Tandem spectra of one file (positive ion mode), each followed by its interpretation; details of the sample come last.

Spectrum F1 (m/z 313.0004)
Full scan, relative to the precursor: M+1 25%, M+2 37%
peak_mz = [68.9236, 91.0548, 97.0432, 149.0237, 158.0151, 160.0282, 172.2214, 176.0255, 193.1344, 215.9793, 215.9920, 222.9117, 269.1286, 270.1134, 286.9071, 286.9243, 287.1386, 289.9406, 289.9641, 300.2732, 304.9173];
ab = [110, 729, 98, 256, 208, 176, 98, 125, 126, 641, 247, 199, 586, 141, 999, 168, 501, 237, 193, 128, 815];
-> Unassigned. It comes off at 13.3 min. Collision energy 35.

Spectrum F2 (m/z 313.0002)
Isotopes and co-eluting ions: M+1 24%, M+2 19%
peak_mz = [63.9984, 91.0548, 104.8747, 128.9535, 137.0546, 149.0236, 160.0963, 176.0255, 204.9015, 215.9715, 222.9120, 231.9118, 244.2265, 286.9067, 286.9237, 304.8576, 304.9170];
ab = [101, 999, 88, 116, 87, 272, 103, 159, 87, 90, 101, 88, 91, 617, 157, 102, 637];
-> No annotation. It comes off at 16.1 min. Collision energy 35.

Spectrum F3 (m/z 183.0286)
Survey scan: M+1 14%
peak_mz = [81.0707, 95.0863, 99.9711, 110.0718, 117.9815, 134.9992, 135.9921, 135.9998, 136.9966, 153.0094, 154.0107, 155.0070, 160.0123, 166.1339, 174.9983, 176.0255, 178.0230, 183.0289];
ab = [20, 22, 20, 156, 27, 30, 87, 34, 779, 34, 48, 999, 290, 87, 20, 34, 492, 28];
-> Not annotated. It comes off at 14.2 min. Collision energy 35.

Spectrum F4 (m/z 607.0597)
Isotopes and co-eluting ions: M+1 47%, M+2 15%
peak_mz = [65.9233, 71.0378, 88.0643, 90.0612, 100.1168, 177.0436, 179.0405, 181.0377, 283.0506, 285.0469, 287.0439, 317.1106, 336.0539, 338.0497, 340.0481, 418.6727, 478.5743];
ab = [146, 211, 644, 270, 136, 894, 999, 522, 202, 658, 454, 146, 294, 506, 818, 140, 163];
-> Unassigned. It comes off at 11.0 min. Collision energy 35.

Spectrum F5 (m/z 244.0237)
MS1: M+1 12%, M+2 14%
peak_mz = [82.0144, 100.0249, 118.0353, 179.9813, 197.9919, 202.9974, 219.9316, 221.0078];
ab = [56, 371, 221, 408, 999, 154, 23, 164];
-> No confident match or formula. It comes off at 14.6 min. Collision energy 35.

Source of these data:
MS platform: Q Exactive
Preparation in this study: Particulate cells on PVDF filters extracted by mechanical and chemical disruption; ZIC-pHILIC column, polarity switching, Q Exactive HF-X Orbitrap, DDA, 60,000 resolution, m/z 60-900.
Treatment: 13C7,15N-labelled homarine
Setting: Puget Sound seawater, 8 m depth, summer
Time: 6 hours
Dose: 90 nM
Material: marine particulate matter on filter
Latitude and longitude as deposited: 48.15 N, 123.01 W
Method: HILIC positive mode DDA
Title: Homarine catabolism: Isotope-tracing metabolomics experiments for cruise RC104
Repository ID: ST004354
